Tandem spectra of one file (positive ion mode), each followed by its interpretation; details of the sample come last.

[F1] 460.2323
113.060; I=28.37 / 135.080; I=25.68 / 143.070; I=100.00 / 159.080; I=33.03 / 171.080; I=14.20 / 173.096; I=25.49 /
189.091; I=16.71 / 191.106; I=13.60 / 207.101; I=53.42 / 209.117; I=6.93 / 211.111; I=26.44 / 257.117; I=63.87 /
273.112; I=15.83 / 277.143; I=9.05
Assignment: Ion C25H34NO7+, likely [M+NH4]+ of C25H30O7; structure open. Confidence 1.00. Eluted at 261 s.
Peaks:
- 113.060 C6H9O2+
- 135.080 C9H11O+
- 143.070 C7H11O3+
- 159.080 C11H11O+
- 171.080 C12H11O+
- 173.096 C12H13O+
- 189.091 C12H13O2+
- 191.106 C12H15O2+
- 207.101 C12H15O3+
- 209.117 C12H17O3+
- 211.111 C15H15O+
- 257.117 C16H17O3+
- 273.112 C16H17O4+
- 277.143 C16H21O4+

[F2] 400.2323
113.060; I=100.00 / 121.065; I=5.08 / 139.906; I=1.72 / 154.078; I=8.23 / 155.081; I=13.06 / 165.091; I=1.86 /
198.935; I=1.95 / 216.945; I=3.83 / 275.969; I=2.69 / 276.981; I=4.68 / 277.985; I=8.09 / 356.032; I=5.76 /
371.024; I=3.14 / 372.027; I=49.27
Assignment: Ion C20H34NO7+, likely [M+NH4]+ of C20H30O7; structure open. Confidence 0.97. Eluted at 262 s.
Peaks:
- 113.060 C6H9O2+
- 121.065 C8H9O+
Structure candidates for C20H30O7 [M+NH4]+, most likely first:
- C=C(C)C(=O)OCCOCCOCCOCCOCCOc1ccccc1, p=0.47
- other, p=0.53

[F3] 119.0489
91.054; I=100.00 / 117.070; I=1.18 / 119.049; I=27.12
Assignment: Ion formula C8H7O+; adduct and structure open. Confidence 1.00. Eluted at 264 s.
Peaks:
- 91.054 C7H7+
- 119.049 C8H7O+ precursor
Structure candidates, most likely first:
- Phenylacetic acid, O=C(O)Cc1ccccc1 as [M+H-H2O]+, p=0.30
- Benzofuran, c1ccc2occc2c1 as [M+H]+, p=0.09
- other, p=0.61

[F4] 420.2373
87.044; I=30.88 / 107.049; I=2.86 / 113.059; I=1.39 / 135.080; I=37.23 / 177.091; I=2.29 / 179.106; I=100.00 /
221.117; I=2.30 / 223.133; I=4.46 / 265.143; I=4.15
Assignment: Ion formula C23H34NO6+; adduct and structure open. Confidence 0.99. Eluted at 265 s.
Peaks:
- 87.044 C4H7O2+
- 135.080 C9H11O+
- 179.106 C11H15O2+
- 223.133 C13H19O3+
- 265.143 C15H21O4+

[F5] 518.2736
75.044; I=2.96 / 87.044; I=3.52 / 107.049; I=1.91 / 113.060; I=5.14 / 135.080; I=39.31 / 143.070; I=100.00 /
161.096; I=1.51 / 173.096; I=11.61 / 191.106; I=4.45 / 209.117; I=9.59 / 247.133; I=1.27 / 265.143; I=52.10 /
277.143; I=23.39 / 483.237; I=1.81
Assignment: Ion C28H40NO8+, likely [M+NH4]+ of C28H36O8; structure open. Confidence 0.97. Eluted at 268 s.
Peaks:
- 113.060 C6H9O2+
- 135.080 C9H11O+
- 143.070 C7H11O3+
- 173.096 C12H13O+
- 191.106 C12H15O2+
- 209.117 C12H17O3+
- 265.143 C15H21O4+
- 277.143 C16H21O4+
Structure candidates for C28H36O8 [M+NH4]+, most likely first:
- C=C(C)C(=O)OCC(O)COc1ccc(C(C)(C)c2ccc(OCC(O)COC(=O)CC)cc2)cc1 (in silico), p=0.19
- C=CC(O)OCC(O)COc1ccc(C(C)(C)c2ccc(OCC(O)COC3OC3C=C)cc2)cc1, p=0.04
- other, p=0.77

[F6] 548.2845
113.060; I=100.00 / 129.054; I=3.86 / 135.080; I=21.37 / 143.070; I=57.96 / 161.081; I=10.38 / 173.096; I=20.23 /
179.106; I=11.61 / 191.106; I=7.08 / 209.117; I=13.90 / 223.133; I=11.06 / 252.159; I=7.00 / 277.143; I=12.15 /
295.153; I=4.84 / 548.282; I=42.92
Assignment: Ion C29H42NO9+, likely [M+NH4]+ of C29H38O9; structure open. Confidence 0.97. Eluted at 270 s.
Peaks:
- 113.060 C6H9O2+
- 135.080 C9H11O+
- 143.070 C7H11O3+
- 161.081 C7H13O4+
- 173.096 C12H13O+
- 179.106 C11H15O2+
- 191.106 C12H15O2+
- 209.117 C12H17O3+
- 223.133 C13H19O3+
- 252.159 C14H22NO3+
- 277.143 C16H21O4+
- 295.153 C16H23O5+
- 548.282 C29H42NO9+ precursor
Structure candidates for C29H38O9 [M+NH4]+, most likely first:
- C=C(C)C(=O)OCC(O)COc1ccc(C(C)(C)c2ccc(OCC(O)COC(=O)C(C)CO)cc2)cc1 (in silico), p=0.19
- other, p=0.81

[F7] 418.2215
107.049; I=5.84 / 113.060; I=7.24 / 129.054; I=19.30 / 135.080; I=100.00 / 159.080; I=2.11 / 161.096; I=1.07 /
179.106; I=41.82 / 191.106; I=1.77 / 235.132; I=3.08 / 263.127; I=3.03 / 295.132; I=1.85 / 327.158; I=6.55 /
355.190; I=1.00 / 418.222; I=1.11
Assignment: Ion formula C23H32NO6+; adduct and structure open. Confidence 1.00. Eluted at 272 s.
Peaks:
- 107.049 C7H7O+
- 113.060 C6H9O2+
- 129.054 C6H9O3+
- 135.080 C9H11O+
- 179.106 C11H15O2+
- 327.158 C20H23O4+
- 418.222 C23H32NO6+ precursor

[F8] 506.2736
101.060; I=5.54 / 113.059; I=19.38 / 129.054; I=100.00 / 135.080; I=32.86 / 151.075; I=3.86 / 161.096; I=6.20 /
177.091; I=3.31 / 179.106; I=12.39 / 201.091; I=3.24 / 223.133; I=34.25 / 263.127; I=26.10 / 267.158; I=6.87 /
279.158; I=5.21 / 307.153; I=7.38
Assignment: Ion C27H40NO8+, likely [M+NH4]+ of C27H36O8; structure open. Confidence 0.97. Eluted at 272 s.
Peaks:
- 101.060 C5H9O2+
- 113.059 C6H9O2+
- 129.054 C6H9O3+
- 135.080 C9H11O+
- 161.096 C11H13O+
- 179.106 C11H15O2+
- 223.133 C13H19O3+
- 263.127 C15H19O4+
- 267.158 C15H23O4+
- 279.158 C16H23O4+
- 307.153 C17H23O5+

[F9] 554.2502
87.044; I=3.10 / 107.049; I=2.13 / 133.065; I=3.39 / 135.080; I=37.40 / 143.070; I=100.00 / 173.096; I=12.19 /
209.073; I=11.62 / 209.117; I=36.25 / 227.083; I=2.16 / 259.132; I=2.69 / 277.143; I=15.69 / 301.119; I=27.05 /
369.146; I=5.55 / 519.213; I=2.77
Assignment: Ion C28H41ClNO8+, likely [M+NH4]+ of C28H37ClO8; structure open. Confidence 0.96. Eluted at 273 s.
Peaks:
- 135.080 C9H11O+
- 143.070 C7H11O3+
- 173.096 C12H13O+
- 209.073 C12H14ClO+
- 209.117 C12H17O3+
- 277.143 C16H21O4+
- 301.119 C15H22ClO4+
- 369.146 C19H26ClO5+

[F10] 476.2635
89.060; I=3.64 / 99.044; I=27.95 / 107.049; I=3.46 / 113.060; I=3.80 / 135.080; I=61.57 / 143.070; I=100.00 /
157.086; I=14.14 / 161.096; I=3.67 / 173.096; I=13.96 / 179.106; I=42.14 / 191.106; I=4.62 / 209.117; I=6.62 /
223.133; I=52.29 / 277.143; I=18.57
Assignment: Ion C26H38NO7+, likely [M+NH4]+ of C26H34O7; structure open. Confidence 0.97. Eluted at 276 s.
Peaks:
- 99.044 C5H7O2+
- 135.080 C9H11O+
- 143.070 C7H11O3+
- 157.086 C8H13O3+
- 173.096 C12H13O+
- 179.106 C11H15O2+
- 191.106 C12H15O2+
- 209.117 C12H17O3+
- 223.133 C13H19O3+
- 277.143 C16H21O4+
Structure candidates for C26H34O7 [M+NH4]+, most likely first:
- CC=CC(=O)OCC(O)COc1ccc(C(C)(C)c2ccc(OCC(O)COC)cc2)cc1, p=0.13
- C=C(C)C(=O)OCC(O)COc1ccc(C(C)(C)c2ccc(OCC(O)COC)cc2)cc1 (in silico), p=0.10
- other, p=0.77

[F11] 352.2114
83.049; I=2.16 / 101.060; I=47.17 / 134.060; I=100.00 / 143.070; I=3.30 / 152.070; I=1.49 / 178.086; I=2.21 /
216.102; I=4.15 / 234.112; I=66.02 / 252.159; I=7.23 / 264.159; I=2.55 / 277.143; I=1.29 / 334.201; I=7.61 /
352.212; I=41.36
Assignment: Ion C19H30NO5+, likely [M+H]+ of C19H29NO5; structure open. Confidence 0.93. Eluted at 277 s.
Peaks:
- 101.060 C5H9O2+
- 134.060 C8H8NO+
- 234.112 C13H16NO3+
- 252.159 C14H22NO3+
- 334.201 C19H28NO4+
- 352.212 C19H30NO5+ precursor

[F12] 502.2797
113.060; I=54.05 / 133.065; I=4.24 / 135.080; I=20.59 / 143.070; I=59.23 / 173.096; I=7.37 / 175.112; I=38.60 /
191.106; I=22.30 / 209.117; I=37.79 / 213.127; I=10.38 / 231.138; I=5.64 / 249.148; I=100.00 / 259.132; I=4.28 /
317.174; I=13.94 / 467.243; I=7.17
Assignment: Ion C28H40NO7+, likely [M+NH4]+ of C28H36O7; structure open. Confidence 0.99. Eluted at 278 s.
Peaks:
- 113.060 C6H9O2+
- 133.065 C9H9O+
- 135.080 C9H11O+
- 143.070 C7H11O3+
- 173.096 C12H13O+
- 175.112 C12H15O+
- 191.106 C12H15O2+
- 209.117 C12H17O3+
- 213.127 C15H17O+
- 231.138 C15H19O2+
- 249.148 C15H21O3+
- 259.132 C16H19O3+
- 317.174 C19H25O4+
- 467.243 C28H35O6+

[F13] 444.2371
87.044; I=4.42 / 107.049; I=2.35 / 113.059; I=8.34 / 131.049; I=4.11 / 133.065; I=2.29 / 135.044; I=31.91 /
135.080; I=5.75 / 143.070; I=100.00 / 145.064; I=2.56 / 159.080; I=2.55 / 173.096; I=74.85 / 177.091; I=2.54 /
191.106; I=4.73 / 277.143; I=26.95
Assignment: Ion C25H34NO6+, likely [M+NH4]+ of C25H30O6; structure open. Confidence 1.00. Eluted at 279 s.
Peaks:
- 87.044 C4H7O2+
- 113.059 C6H9O2+
- 131.049 C9H7O+
- 135.044 C8H7O2+
- 135.080 C9H11O+
- 143.070 C7H11O3+
- 173.096 C12H13O+
- 191.106 C12H15O2+
- 277.143 C16H21O4+
Structure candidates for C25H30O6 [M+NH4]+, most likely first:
- C=C(C)C(=O)OCC(O)COc1ccc(C(C)(C)c2ccc(OCC3CO3)cc2)cc1, p=0.49
- other, p=0.51

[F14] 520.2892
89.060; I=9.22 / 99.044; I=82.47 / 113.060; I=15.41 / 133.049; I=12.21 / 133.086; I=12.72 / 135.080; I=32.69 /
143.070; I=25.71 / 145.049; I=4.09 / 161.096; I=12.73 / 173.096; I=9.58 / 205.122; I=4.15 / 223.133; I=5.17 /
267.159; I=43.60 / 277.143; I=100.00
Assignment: Ion C28H42NO8+, likely [M+NH4]+ of C28H38O8; structure open. Confidence 0.99. Eluted at 280 s.
Peaks:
- 99.044 C5H7O2+
- 113.060 C6H9O2+
- 133.049 C5H9O4+
- 135.080 C9H11O+
- 143.070 C7H11O3+
- 145.049 C6H9O4+
- 161.096 C11H13O+
- 173.096 C12H13O+
- 205.122 C13H17O2+
- 223.133 C13H19O3+
- 267.159 C15H23O4+
- 277.143 C16H21O4+
Structure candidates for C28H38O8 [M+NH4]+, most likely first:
- C=CC(=O)OCCOCCOc1ccc(C(C)(C)c2ccc(OCCOCCOCCO)cc2)cc1 (in silico), p=0.18
- other, p=0.82

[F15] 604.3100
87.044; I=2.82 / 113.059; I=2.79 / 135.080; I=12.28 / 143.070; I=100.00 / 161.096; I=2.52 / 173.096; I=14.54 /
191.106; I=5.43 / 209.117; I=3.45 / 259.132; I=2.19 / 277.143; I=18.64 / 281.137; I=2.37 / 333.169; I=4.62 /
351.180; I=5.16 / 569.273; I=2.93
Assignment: Ion C32H46NO10+, likely [M+NH4]+ of C32H42O10; structure open. Confidence 0.97. Eluted at 283 s.
Peaks:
- 135.080 C9H11O+
- 143.070 C7H11O3+
- 173.096 C12H13O+
- 191.106 C12H15O2+
- 277.143 C16H21O4+
- 333.169 C19H25O5+
- 351.180 C19H27O6+
Structure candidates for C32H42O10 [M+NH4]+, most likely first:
- C=C(C)C(=O)OCC(O)COCC(O)COc1ccc(C(C)(C)c2ccc(OCC(O)COC(=O)C(=C)C)cc2)cc1 (in silico), p=0.16
- other, p=0.84

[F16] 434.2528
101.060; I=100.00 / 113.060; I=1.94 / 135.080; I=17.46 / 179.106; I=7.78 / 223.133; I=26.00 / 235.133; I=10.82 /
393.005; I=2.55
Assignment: Ion C24H36NO6+, likely [M+NH4]+ of C24H32O6; structure open. Confidence 0.99. Eluted at 284 s.
Peaks:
- 101.060 C5H9O2+
- 135.080 C9H11O+
- 179.106 C11H15O2+
- 223.133 C13H19O3+
- 235.133 C14H19O3+

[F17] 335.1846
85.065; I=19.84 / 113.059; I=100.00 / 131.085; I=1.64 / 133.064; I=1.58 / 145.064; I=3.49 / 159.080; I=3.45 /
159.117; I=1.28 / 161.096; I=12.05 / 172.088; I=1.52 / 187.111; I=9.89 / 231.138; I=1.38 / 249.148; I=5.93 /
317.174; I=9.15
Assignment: Ion formula C19H27O5+; adduct and structure open. Confidence 0.98. Eluted at 286 s.
Peaks:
- 85.065 C5H9O+
- 113.059 C6H9O2+
- 161.096 C11H13O+
- 187.111 C13H15O+
- 249.148 C15H21O3+
- 317.174 C19H25O4+

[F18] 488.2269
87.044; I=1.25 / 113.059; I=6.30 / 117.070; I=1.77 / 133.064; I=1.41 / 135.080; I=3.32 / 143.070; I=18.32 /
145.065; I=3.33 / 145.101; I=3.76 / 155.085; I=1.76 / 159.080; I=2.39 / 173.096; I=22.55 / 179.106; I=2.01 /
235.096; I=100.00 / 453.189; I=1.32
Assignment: Ion C26H34NO8+, likely [M+NH4]+ of C26H30O8; structure open. Likely class: Benzene and substituted derivatives. Confidence 0.99. Eluted at 289 s.
Peaks:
- 113.059 C6H9O2+
- 143.070 C7H11O3+
- 173.096 C12H13O+
- 235.096 C13H15O4+
Structure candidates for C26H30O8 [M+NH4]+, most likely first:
- C=C(C)C(=O)OCC(O)COc1ccc(C(C)(C)c2ccc(OCC3COC(=O)O3)cc2)cc1 (in silico), p=0.22
- other, p=0.78

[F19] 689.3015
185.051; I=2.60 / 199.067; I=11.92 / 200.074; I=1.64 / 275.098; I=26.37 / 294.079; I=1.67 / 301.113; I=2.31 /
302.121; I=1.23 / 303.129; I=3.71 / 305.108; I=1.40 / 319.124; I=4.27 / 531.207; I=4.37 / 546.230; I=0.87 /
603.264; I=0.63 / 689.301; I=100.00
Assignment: No confident match or formula. Eluted at 289 s.

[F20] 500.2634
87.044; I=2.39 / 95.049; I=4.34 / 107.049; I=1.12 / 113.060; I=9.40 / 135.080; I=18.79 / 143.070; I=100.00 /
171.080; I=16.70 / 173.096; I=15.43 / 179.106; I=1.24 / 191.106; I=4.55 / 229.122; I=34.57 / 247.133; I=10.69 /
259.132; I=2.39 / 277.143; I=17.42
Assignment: Ion C28H38NO7+, likely [M+NH4]+ of C28H34O7; structure open. Confidence 0.99. Eluted at 291 s.
Peaks:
- 95.049 C6H7O+
- 113.060 C6H9O2+
- 135.080 C9H11O+
- 143.070 C7H11O3+
- 171.080 C12H11O+
- 173.096 C12H13O+
- 191.106 C12H15O2+
- 229.122 C15H17O2+
- 247.133 C15H19O3+
- 277.143 C16H21O4+

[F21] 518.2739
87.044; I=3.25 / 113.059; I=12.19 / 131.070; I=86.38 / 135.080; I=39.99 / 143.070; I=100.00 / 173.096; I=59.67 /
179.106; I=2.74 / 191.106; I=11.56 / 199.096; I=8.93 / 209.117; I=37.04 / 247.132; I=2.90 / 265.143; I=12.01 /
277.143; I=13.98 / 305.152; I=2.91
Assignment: Ion C28H40NO8+, likely [M+NH4]+ of C28H36O8; structure open. Confidence 1.00. Eluted at 291 s.
Peaks:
- 113.059 C6H9O2+
- 131.070 C6H11O3+
- 135.080 C9H11O+
- 143.070 C7H11O3+
- 173.096 C12H13O+
- 191.106 C12H15O2+
- 199.096 C10H15O4+
- 209.117 C12H17O3+
- 265.143 C15H21O4+
- 277.143 C16H21O4+
Structure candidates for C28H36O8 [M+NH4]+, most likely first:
- C=C(C)C(=O)OCC(O)COc1ccc(C(C)(C)c2ccc(OCC(O)COC(=O)CC)cc2)cc1 (in silico), p=0.19
- C=CC(O)OCC(O)COc1ccc(C(C)(C)c2ccc(OCC(O)COC3OC3C=C)cc2)cc1, p=0.04
- other, p=0.77

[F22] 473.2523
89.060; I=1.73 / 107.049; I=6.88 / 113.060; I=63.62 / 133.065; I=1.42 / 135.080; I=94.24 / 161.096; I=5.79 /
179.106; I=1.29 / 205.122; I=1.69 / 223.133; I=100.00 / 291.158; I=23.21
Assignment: Ion formula C27H37O7+; adduct and structure open. Likely class: Benzene and substituted derivatives. Confidence 0.98. Eluted at 296 s.
Peaks:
- 107.049 C7H7O+
- 113.060 C6H9O2+
- 135.080 C9H11O+
- 161.096 C11H13O+
- 223.133 C13H19O3+
- 291.158 C17H23O4+

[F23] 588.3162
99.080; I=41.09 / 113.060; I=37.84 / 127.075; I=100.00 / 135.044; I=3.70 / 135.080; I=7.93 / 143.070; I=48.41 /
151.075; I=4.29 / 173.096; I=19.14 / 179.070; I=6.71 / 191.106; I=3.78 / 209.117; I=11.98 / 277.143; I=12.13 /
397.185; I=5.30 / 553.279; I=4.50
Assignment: Ion C32H46NO9+, likely [M+NH4]+ of C32H42O9; structure open. Likely class: Benzene and substituted derivatives. Confidence 0.99. Eluted at 297 s.
Peaks:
- 99.080 C6H11O+
- 113.060 C6H9O2+
- 127.075 C7H11O2+
- 135.080 C9H11O+
- 143.070 C7H11O3+
- 151.075 C9H11O2+
- 173.096 C12H13O+
- 179.070 C10H11O3+
- 209.117 C12H17O3+
- 277.143 C16H21O4+
- 397.185 C20H29O8+
- 553.279 C32H41O8+

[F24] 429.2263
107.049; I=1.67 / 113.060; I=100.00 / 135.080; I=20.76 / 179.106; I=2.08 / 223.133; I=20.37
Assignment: Ion C25H33O6+, likely [M+H]+ of C25H32O6; structure open. Likely class: Benzene and substituted derivatives. Confidence 0.97. Eluted at 300 s.
Peaks:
- 113.060 C6H9O2+
- 135.080 C9H11O+
- 223.133 C13H19O3+
Structure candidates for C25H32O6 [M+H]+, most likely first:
- C=C(C)C(=O)OCCOc1ccc(C(C)(C)c2ccc(OCCOCCO)cc2)cc1 (in silico), p=0.15
- other, p=0.85

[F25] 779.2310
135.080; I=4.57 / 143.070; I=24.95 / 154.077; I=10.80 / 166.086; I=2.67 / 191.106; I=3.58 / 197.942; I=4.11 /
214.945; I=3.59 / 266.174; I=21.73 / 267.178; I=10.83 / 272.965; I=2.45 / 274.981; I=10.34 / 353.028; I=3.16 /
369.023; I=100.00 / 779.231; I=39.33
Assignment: Unknown. Eluted at 300 s.

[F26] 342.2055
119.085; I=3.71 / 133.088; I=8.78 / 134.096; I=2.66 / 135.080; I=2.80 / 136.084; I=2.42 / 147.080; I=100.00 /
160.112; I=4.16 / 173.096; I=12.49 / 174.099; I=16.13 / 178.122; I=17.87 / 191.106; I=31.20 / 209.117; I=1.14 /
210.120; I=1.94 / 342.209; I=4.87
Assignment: Ion formula C21H28NO3+; adduct and structure open. Likely class: Benzene and substituted derivatives. Confidence 0.97. Eluted at 303 s.
Peaks:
- 147.080 C10H11O+
- 160.112 C11H14N+
- 173.096 C12H13O+
- 178.122 C11H16NO+
- 191.106 C12H15O2+
- 342.209 C21H28NO3+ precursor

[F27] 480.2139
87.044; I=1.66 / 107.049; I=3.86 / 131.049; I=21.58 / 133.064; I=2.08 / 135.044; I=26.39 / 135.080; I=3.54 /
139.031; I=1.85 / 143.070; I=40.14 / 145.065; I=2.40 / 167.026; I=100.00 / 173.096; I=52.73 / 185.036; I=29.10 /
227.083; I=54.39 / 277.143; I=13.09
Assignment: Ion C25H35ClNO6+, likely [M+NH4]+ of C25H31ClO6; structure open. Confidence 0.97. Eluted at 306 s.
Peaks:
- 131.049 C9H7O+
- 135.044 C8H7O2+
- 143.070 C7H11O3+
- 167.026 C9H8ClO+
- 173.096 C12H13O+
- 185.036 C9H10ClO2+
- 227.083 C12H16ClO2+
- 277.143 C16H21O4+
Structure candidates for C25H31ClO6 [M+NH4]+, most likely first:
- C=C(C)C(=O)OCC(O)COc1ccc(C(C)(C)c2ccc(OCC(O)CCl)cc2)cc1 (in silico), p=0.22
- other, p=0.78

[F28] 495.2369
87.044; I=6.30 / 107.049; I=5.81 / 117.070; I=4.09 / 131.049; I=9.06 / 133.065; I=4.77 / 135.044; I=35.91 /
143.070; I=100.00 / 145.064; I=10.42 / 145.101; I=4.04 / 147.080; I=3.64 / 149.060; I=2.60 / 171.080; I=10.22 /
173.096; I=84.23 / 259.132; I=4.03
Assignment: Ion formula C29H35O7+; adduct and structure open. Confidence 1.00. Eluted at 317 s.
Peaks:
- 87.044 C4H7O2+
- 107.049 C7H7O+
- 117.070 C9H9+
- 131.049 C9H7O+
- 133.065 C9H9O+
- 135.044 C8H7O2+
- 143.070 C7H11O3+
- 145.064 C10H9O+
- 145.101 C11H13+
- 171.080 C12H11O+
- 173.096 C12H13O+
- 259.132 C16H19O3+

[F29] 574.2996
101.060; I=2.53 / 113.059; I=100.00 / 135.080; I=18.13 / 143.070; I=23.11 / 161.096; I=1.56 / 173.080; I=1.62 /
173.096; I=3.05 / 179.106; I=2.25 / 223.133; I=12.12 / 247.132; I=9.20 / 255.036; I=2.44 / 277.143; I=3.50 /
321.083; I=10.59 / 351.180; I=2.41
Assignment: Ion C31H44NO9+, likely [M+NH4]+ of C31H40O9; structure open. Likely class: Benzene and substituted derivatives. Confidence 0.95. Eluted at 317 s.
Peaks:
- 113.059 C6H9O2+
- 135.080 C9H11O+
- 143.070 C7H11O3+
- 223.133 C13H19O3+
- 247.132 C15H19O3+
- 321.083 C15H15NO7+•
Structure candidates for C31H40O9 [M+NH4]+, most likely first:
- C=C(C)C(=O)OCC(O)COc1ccc(C(C)(C)c2ccc(OCC(O)COC(=O)CCCC(C)=O)cc2)cc1 (in silico), p=0.08
- C=C(C)C(=O)OCC(O)COc1ccc(C(C)(C)c2ccc(OCC(O)COC(=O)CCCCC=O)cc2)cc1, p=0.06
- other, p=0.86

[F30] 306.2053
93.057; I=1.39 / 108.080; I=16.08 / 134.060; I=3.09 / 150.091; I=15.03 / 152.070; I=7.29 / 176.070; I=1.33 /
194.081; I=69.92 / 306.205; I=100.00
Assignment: Ion C18H28NO3+, likely [M+H]+ of C18H27NO3; structure open. Likely class: Benzene and substituted derivatives. Confidence 0.98. Eluted at 322 s.
Peaks:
- 108.080 C7H10N+
- 134.060 C8H8NO+
- 150.091 C9H12NO+
- 152.070 C8H10NO2+
- 194.081 C10H12NO3+
- 306.205 C18H28NO3+ precursor

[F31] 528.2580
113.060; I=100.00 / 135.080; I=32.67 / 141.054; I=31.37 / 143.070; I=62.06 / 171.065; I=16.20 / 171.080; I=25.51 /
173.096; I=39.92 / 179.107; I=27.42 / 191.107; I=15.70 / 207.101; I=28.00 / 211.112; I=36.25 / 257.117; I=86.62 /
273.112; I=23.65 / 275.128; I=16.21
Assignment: Ion C29H38NO8+, likely [M+NH4]+ of C29H34O8; structure open. Confidence 0.98. Eluted at 322 s.
Peaks:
- 113.060 C6H9O2+
- 135.080 C9H11O+
- 141.054 C7H9O3+
- 143.070 C7H11O3+
- 171.065 C8H11O4+
- 171.080 C12H11O+
- 173.096 C12H13O+
- 179.107 C11H15O2+
- 191.107 C12H15O2+
- 207.101 C12H15O3+
- 211.112 C15H15O+
- 257.117 C16H17O3+
- 273.112 C16H17O4+
- 275.128 C16H19O4+

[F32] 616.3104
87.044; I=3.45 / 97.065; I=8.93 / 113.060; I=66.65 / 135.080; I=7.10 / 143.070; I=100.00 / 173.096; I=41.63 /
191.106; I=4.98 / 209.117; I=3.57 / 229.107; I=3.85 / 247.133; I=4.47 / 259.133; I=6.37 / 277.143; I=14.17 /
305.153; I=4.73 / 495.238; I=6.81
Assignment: Ion C33H46NO10+, likely [M+NH4]+ of C33H42O10; structure open. Confidence 0.95. Eluted at 323 s.
Peaks:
- 97.065 C6H9O+
- 113.060 C6H9O2+
- 135.080 C9H11O+
- 143.070 C7H11O3+
- 173.096 C12H13O+
- 191.106 C12H15O2+
- 247.133 C15H19O3+
- 259.133 C16H19O3+
- 277.143 C16H21O4+
- 305.153 C21H21O2+
- 495.238 C29H35O7+

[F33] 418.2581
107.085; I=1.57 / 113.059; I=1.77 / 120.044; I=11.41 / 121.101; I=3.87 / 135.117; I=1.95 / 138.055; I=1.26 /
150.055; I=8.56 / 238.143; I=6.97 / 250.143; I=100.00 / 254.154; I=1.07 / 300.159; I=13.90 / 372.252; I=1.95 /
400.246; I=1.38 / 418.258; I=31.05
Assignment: Ion C24H36NO5+, likely [M+H]+ of C24H35NO5; structure open. Confidence 0.87. Eluted at 323 s.
Peaks:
- 120.044 C7H6NO+
- 150.055 C8H8NO2+
- 238.143 C13H20NO3+
- 250.143 C14H20NO3+
- 300.159 C18H22NO3+
- 418.258 C24H36NO5+ precursor

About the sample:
Species: Homo sapiens
Instrument: Q Exactive
Preparation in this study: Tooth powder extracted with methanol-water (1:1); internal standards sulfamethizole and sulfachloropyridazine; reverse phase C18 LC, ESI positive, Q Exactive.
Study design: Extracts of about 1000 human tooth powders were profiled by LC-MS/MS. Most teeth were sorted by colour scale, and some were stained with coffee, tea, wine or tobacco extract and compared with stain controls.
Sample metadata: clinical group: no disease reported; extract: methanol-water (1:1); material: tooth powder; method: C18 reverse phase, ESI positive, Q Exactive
Title: phase2 1000 teeth
